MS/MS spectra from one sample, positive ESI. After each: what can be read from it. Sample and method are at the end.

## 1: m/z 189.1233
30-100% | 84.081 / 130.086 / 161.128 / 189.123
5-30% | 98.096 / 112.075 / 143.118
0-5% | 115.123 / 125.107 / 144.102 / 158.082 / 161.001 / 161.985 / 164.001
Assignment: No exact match. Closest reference: N2-Formyl Lysine, NCCCCC(N=CO)C(=O)O ([M+H]+ 175.1077), shifted by +14.0157 (+CH2). Ion C8H17N2O3+, neutral C8H16N2O3. Probably one more CH2 (methylated form or homolog); the site is not known. The scaffold is a hypothesis. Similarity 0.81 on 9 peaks. Elutes at 140 s.
Annotated peaks: 84.081: C5H10N+ loss of C3H7NO3; 98.096: C6H12N+ loss of C2H5NO3; 112.075: C6H10NO+ loss of C2H7NO2; 115.123: C6H15N2+ loss of C2H2O3; 130.086: C6H12NO2+ loss of C2H5NO; 143.118: C7H15N2O+ loss of CH2O2; 144.102: C7H14NO2+ loss of CH3NO; 158.082: C7H12NO3+ loss of CH5N; 161.128: C7H17N2O2+ loss of CO; 189.123: C8H17N2O3+ precursor

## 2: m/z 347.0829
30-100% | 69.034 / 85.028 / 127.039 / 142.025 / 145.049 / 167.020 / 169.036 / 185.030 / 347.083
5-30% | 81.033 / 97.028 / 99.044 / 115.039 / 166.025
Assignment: Likely formula C11H14N4O9 ([M+H]+, ion C11H15N4O9+). Estimated probability 0.81. Elutes at 141 s.
Annotated peaks: 69.034: C4H5O+; 81.033: C5H5O+; 85.028: C4H5O2+; 97.028: C5H5O2+; 99.044: C5H7O2+; 115.039: C5H7O3+; 127.039: C6H7O3+; 142.025: C4H4N3O3+; 145.049: C6H9O4+; 166.025: C6H4N3O3+ loss of C5H11NO6; 167.020: C5H3N4O3+ loss of C6H12O6; 169.036: C5H5N4O3+ loss of C6H10O6; 185.030: C5H5N4O4+ loss of C6H10O5; 347.083: C11H15N4O9+ precursor

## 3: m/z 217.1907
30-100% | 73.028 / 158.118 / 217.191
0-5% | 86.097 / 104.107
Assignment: Likely formula C11H24N2O2 ([M+H]+, ion C11H25N2O2+). Estimated probability 0.92. Elutes at 146 s.
Annotated peaks: 73.028: C3H5O2+ loss of C8H20N2; 158.118: C8H16NO2+ loss of C3H9N; 217.191: C11H25N2O2+ precursor

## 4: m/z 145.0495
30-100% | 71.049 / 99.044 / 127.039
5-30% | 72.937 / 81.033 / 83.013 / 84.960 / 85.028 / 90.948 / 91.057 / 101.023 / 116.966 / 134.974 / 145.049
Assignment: Composition C6H9O4+; not identified further. Estimated probability 1.00. Elutes at 148 s.
Annotated peaks: 71.049: C4H7O+ loss of C2H2O3; 81.033: C5H5O+ loss of CH2O2 + H2O; 83.013: C4H3O2+ loss of C2H6O2; 85.028: C4H5O2+ loss of C2H4O2; 99.044: C5H7O2+ loss of CH2O2; 101.023: C4H5O3+ loss of C2H4O; 127.039: C6H7O3+ loss of H2O; 145.049: C6H9O4+ precursor

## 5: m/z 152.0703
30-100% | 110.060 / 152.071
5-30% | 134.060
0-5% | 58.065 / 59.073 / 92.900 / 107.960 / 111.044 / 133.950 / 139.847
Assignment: Composition C8H10NO2+; not identified further. Estimated probability 1.00. Elutes at 149 s.
Annotated peaks: 110.060: C6H8NO+ loss of C2H2O; 111.044: C6H7O2+ loss of C2H3N; 134.060: C8H8NO+ loss of H2O; 152.071: C8H10NO2+ precursor

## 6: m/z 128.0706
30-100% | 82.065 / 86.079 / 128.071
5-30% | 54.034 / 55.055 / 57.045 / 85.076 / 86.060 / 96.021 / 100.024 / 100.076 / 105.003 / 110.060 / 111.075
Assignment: Composition C6H10NO2+; not identified further. Estimated probability 0.93. Elutes at 154 s.
Annotated peaks: 54.034: C3H4N+ loss of C3H6O2; 55.055: C4H7+ loss of C2H3NO2; 82.065: C5H8N+ loss of CH2O2; 86.060: C4H8NO+ loss of C2H2O; 100.076: C5H10NO+ loss of CO; 110.060: C6H8NO+ loss of H2O; 128.071: C6H10NO2+ precursor

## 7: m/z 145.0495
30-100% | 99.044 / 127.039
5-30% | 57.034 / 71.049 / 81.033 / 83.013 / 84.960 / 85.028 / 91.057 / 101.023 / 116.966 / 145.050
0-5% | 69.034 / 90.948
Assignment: Level 3: related to the [M+H-H2O]+ ion of Monomethyl glutaric acid, COC(=O)CCCC(=O)O, with +O (+15.9949 Da). That gives C6H9O4+. Treat the relationship as a lead only. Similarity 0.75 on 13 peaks. Elutes at 155 s.
Annotated peaks: 57.034: C3H5O+ loss of C3H4O3; 69.034: C4H5O+ loss of C2H4O3; 71.049: C4H7O+ loss of C2H2O3; 81.033: C5H5O+ loss of CH2O2 + H2O; 85.028: C4H5O2+ loss of C2H4O2; 99.044: C5H7O2+ loss of CH2O2; 101.023: C4H5O3+ loss of C2H4O; 127.039: C6H7O3+ loss of H2O; 145.050: C6H9O4+ precursor

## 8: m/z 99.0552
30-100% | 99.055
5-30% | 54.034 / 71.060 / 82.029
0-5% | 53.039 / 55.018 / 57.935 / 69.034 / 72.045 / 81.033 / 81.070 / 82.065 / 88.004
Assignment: Composition C4H7N2O+; not identified further. Estimated probability 1.00. Elutes at 160 s.
Annotated peaks: 54.034: C3H4N+ loss of CH3NO; 55.018: C3H3O+ loss of CH4N2; 71.060: C3H7N2+ loss of CO; 72.045: C3H6NO+ loss of HCN; 82.029: C4H4NO+ loss of NH3; 99.055: C4H7N2O+ precursor

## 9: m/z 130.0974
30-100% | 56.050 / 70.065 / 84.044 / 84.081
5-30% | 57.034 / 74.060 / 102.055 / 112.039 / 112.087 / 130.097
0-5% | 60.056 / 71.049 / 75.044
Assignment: Composition C5H12N3O+; not identified further. Estimated probability 0.98. Elutes at 161 s.
Annotated peaks: 56.050: C3H6N+ loss of C2H6N2O; 57.034: C3H5O+ loss of C2H7N3; 70.065: C4H8N+ loss of CH4N2O; 74.060: C3H8NO+ loss of C2H4N2; 84.044: C4H6NO+ loss of CH6N2; 112.087: C5H10N3+ loss of H2O; 130.097: C5H12N3O+ precursor

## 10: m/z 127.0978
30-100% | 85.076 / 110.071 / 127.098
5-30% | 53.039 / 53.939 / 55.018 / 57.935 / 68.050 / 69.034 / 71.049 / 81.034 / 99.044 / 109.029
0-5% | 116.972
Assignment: Likely formula C5H10N4 ([M+H]+, ion C5H11N4+). Estimated probability 0.91. Elutes at 164 s.
Chance of each structure for C5H10N4 [M+H]+: 0.32 2-(3-cyanopropyl)guanidine, N#CCCCN=C(N)N; 0.06 N=C(N)N1CCCC1=N (in silico); 0.04 5-methyl-4,5-dihydropyrimidine-2,6-diamine, CC1CN=C(N)N=C1N; 0.58 other
Annotated peaks: 68.050: C4H6N+ loss of CH5N3; 85.076: C4H9N2+ loss of CH2N2; 110.071: C5H8N3+ loss of NH3; 127.098: C5H11N4+ precursor

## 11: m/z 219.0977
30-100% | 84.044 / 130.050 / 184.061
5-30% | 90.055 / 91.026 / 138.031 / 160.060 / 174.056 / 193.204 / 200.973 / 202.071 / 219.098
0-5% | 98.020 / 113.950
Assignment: Likely formula C8H14N2O5 ([M+H]+, ion C8H15N2O5+). Estimated probability 0.95. Elutes at 166 s.
Chance of each structure for C8H14N2O5 [M+H]+: 0.49 N-lactoylglutamine, CC(O)C(=O)NC(CCC(N)=O)C(=O)O; 0.51 other
Annotated peaks: 84.044: C4H6NO+ loss of C4H9NO4; 90.055: C3H8NO2+ loss of C5H7NO3; 130.050: C5H8NO3+ loss of C3H7NO2; 160.060: C6H10NO4+ loss of C2H5NO; 184.061: C8H10NO4+ loss of H2O + NH3; 202.071: C8H12NO5+ loss of NH3; 219.098: C8H15N2O5+ precursor

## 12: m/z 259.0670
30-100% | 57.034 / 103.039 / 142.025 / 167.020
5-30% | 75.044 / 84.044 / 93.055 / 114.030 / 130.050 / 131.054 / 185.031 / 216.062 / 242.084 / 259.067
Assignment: Formula only (level 4): C8H10N4O6, [M+H]+. Elutes at 166 s.
Annotated peaks: 57.034: C3H5O+; 75.044: C3H7O2+ loss of C5H4N4O4; 84.044: C4H6NO+ loss of C4H5N3O5; 103.039: C4H7O3+ loss of C4H4N4O3; 114.030: C3H4N3O2+ loss of C5H7NO4; 130.050: C5H8NO3+ loss of C3H3N3O3; 142.025: C4H4N3O3+ loss of C4H7NO3; 167.020: C5H3N4O3+ loss of C3H8O3; 185.031: C5H5N4O4+ loss of C3H6O2; 216.062: C7H10N3O5+ loss of HNCO; 259.067: C8H11N4O6+ precursor

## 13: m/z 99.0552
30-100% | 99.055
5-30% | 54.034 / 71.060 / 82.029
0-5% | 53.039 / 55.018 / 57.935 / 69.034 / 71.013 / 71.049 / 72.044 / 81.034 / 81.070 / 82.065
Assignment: Composition C4H7N2O+; not identified further. Estimated probability 1.00. Elutes at 167 s.
Annotated peaks: 54.034: C3H4N+ loss of CH3NO; 55.018: C3H3O+ loss of CH4N2; 71.060: C3H7N2+ loss of CO; 72.044: C3H6NO+ loss of HCN; 82.029: C4H4NO+ loss of NH3; 99.055: C4H7N2O+ precursor

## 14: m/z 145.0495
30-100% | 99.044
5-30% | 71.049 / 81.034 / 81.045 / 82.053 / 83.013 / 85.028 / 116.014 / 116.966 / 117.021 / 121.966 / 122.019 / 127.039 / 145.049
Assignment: Composition C6H9O4+; not identified further. Estimated probability 1.00. Elutes at 169 s.
Annotated peaks: 71.049: C4H7O+ loss of C2H2O3; 81.034: C5H5O+ loss of CH2O2 + H2O; 83.013: C4H3O2+ loss of C2H6O2; 85.028: C4H5O2+ loss of C2H4O2; 99.044: C5H7O2+ loss of CH2O2; 127.039: C6H7O3+ loss of H2O; 145.049: C6H9O4+ precursor

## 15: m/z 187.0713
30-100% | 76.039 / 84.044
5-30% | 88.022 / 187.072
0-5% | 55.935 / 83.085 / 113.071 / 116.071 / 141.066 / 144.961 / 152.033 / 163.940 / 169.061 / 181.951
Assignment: Composition C7H11N2O4+; not identified further. Estimated probability 1.00. Elutes at 169 s.
Chance of each structure: 0.28 NC(CCC(=O)O)C(=O)NCC(=O)O as [M+H-H2O]+; 0.19 Pyroglutamylglycine, O=C(O)CNC(=O)C1CCC(O)=N1 as [M+H]+; 0.53 other
Annotated peaks: 76.039: C2H6NO2+ loss of C5H5NO2; 84.044: C4H6NO+ loss of C3H5NO3; 116.071: C5H10NO2+ loss of C2HNO2; 187.072: C7H11N2O4+ precursor

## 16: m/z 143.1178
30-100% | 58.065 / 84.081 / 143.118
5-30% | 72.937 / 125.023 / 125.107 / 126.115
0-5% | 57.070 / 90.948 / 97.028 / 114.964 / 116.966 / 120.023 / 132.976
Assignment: Composition C7H15N2O+; not identified further. Estimated probability 0.98. Elutes at 169 s.
Annotated peaks: 58.065: C3H8N+ loss of C4H7NO; 84.081: C5H10N+ loss of C2H5NO; 125.107: C7H13N2+ loss of H2O; 143.118: C7H15N2O+ precursor

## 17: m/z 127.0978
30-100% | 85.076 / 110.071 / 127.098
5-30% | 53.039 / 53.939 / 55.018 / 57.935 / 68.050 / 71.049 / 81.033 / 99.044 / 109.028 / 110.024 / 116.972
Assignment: Likely formula C5H10N4 ([M+H]+, ion C5H11N4+). Estimated probability 0.91. Elutes at 172 s.
Chance of each structure for C5H10N4 [M+H]+: 0.32 2-(3-cyanopropyl)guanidine, N#CCCCN=C(N)N; 0.06 N=C(N)N1CCCC1=N (in silico); 0.04 5-methyl-4,5-dihydropyrimidine-2,6-diamine, CC1CN=C(N)N=C1N; 0.58 other
Annotated peaks: 68.050: C4H6N+ loss of CH5N3; 85.076: C4H9N2+ loss of CH2N2; 110.071: C5H8N3+ loss of NH3; 127.098: C5H11N4+ precursor

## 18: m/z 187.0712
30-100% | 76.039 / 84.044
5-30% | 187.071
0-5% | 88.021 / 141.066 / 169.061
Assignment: Composition C7H11N2O4+; not identified further. Estimated probability 1.00. Elutes at 175 s.
Chance of each structure: 0.28 NC(CCC(=O)O)C(=O)NCC(=O)O as [M+H-H2O]+; 0.19 Pyroglutamylglycine, O=C(O)CNC(=O)C1CCC(O)=N1 as [M+H]+; 0.53 other
Annotated peaks: 76.039: C2H6NO2+ loss of C5H5NO2; 84.044: C4H6NO+ loss of C3H5NO3; 187.071: C7H11N2O4+ precursor

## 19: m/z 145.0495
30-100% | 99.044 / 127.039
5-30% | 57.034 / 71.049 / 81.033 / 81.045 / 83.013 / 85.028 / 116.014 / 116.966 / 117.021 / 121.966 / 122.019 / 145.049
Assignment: Composition C6H9O4+; not identified further. Estimated probability 1.00. Elutes at 175 s.
Annotated peaks: 57.034: C3H5O+ loss of C3H4O3; 71.049: C4H7O+ loss of C2H2O3; 81.033: C5H5O+ loss of CH2O2 + H2O; 83.013: C4H3O2+ loss of C2H6O2; 85.028: C4H5O2+ loss of C2H4O2; 99.044: C5H7O2+ loss of CH2O2; 127.039: C6H7O3+ loss of H2O; 145.049: C6H9O4+ precursor

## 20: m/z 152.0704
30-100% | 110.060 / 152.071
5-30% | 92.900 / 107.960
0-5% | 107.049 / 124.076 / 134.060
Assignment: Composition C8H10NO2+; not identified further. Estimated probability 1.00. Elutes at 177 s.
Annotated peaks: 110.060: C6H8NO+ loss of C2H2O; 124.076: C7H10NO+ loss of CO; 134.060: C8H8NO+ loss of H2O; 152.071: C8H10NO2+ precursor

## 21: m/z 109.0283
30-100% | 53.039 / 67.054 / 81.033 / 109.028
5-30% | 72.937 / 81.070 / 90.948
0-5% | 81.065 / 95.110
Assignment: Composition C6H5O2+; not identified further. Estimated probability 1.00. Elutes at 180 s.
Chance of each structure: 0.09 5-Hydroxymethyl-2-furancarboxaldehyde, O=Cc1ccc(CO)o1 as [M+H-H2O]+; 0.04 pyrylium-3-carbaldehyde, O=Cc1ccc[o+]c1 as [M]+; 0.04 1,4-benzoquinone, O=C1C=CC(=O)C=C1 as [M+H]+; 0.04 4-oxohexa-2,5-dienoic acid, C=CC(=O)C=CC(=O)O as [M+H-H2O]+; 0.79 other
Annotated peaks: 53.039: C4H5+ loss of C2O2; 81.033: C5H5O+ loss of CO; 109.028: C6H5O2+ precursor

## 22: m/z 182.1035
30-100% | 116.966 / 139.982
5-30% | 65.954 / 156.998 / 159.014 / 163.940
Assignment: Not annotated. Elutes at 182 s.

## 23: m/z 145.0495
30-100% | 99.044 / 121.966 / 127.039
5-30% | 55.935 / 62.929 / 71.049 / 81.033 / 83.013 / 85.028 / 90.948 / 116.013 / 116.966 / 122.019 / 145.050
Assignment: Composition C6H9O4+; not identified further. Estimated probability 1.00. Elutes at 182 s.
Annotated peaks: 71.049: C4H7O+ loss of C2H2O3; 81.033: C5H5O+ loss of CH2O2 + H2O; 83.013: C4H3O2+ loss of C2H6O2; 85.028: C4H5O2+ loss of C2H4O2; 99.044: C5H7O2+ loss of CH2O2; 127.039: C6H7O3+ loss of H2O; 145.050: C6H9O4+ precursor

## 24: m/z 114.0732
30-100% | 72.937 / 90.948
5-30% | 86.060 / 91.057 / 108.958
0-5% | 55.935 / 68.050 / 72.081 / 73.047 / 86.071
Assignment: Unassigned. Elutes at 183 s.

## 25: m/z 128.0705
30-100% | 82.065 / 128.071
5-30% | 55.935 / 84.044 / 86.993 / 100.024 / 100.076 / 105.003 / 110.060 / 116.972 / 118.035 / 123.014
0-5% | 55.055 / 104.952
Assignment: Composition C6H10NO2+; not identified further. Estimated probability 0.99. Elutes at 187 s.
Annotated peaks: 55.055: C4H7+ loss of C2H3NO2; 82.065: C5H8N+ loss of CH2O2; 84.044: C4H6NO+ loss of C2H4O; 100.076: C5H10NO+ loss of CO; 110.060: C6H8NO+ loss of H2O; 128.071: C6H10NO2+ precursor

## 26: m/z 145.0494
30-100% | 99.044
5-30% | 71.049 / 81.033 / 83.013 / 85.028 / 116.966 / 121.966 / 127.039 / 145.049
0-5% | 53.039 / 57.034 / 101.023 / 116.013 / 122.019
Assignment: Composition C6H9O4+; not identified further. Estimated probability 1.00. Elutes at 189 s.
Annotated peaks: 53.039: C4H5+ loss of C2H4O4; 71.049: C4H7O+ loss of C2H2O3; 81.033: C5H5O+ loss of CH2O2 + H2O; 83.013: C4H3O2+ loss of C2H6O2; 85.028: C4H5O2+ loss of C2H4O2; 99.044: C5H7O2+ loss of CH2O2; 127.039: C6H7O3+ loss of H2O; 145.049: C6H9O4+ precursor

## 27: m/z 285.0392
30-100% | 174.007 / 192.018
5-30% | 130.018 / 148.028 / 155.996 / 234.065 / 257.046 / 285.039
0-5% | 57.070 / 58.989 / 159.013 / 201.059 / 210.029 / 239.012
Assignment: Not annotated. Elutes at 189 s.

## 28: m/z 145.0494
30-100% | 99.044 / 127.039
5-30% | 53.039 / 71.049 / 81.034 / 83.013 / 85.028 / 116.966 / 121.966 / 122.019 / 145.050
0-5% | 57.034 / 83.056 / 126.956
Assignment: Composition C6H9O4+; not identified further. Estimated probability 1.00. Elutes at 196 s.
Annotated peaks: 53.039: C4H5+ loss of C2H4O4; 57.034: C3H5O+ loss of C3H4O3; 71.049: C4H7O+ loss of C2H2O3; 81.034: C5H5O+ loss of CH2O2 + H2O; 83.013: C4H3O2+ loss of C2H6O2; 85.028: C4H5O2+ loss of C2H4O2; 99.044: C5H7O2+ loss of CH2O2; 127.039: C6H7O3+ loss of H2O; 145.050: C6H9O4+ precursor

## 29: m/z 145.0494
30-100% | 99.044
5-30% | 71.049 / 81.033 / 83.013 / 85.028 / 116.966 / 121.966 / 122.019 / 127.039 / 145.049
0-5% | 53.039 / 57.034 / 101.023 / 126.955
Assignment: Composition C6H9O4+; not identified further. Estimated probability 1.00. Elutes at 203 s.
Annotated peaks: 53.039: C4H5+ loss of C2H4O4; 57.034: C3H5O+ loss of C3H4O3; 71.049: C4H7O+ loss of C2H2O3; 81.033: C5H5O+ loss of CH2O2 + H2O; 83.013: C4H3O2+ loss of C2H6O2; 85.028: C4H5O2+ loss of C2H4O2; 99.044: C5H7O2+ loss of CH2O2; 127.039: C6H7O3+ loss of H2O; 145.049: C6H9O4+ precursor

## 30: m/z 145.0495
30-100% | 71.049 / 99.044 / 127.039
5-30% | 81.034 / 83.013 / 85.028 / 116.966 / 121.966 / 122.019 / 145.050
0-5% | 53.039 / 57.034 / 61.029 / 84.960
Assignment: Composition C6H9O4+; not identified further. Estimated probability 1.00. Elutes at 209 s.
Annotated peaks: 57.034: C3H5O+ loss of C3H4O3; 71.049: C4H7O+ loss of C2H2O3; 81.034: C5H5O+ loss of CH2O2 + H2O; 83.013: C4H3O2+ loss of C2H6O2; 85.028: C4H5O2+ loss of C2H4O2; 99.044: C5H7O2+ loss of CH2O2; 127.039: C6H7O3+ loss of H2O; 145.050: C6H9O4+ precursor

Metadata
Source: Homo sapiens
Sample metadata: material: serum; method: LC-MS/MS positive, data-dependent MS2 setting IE1
Project: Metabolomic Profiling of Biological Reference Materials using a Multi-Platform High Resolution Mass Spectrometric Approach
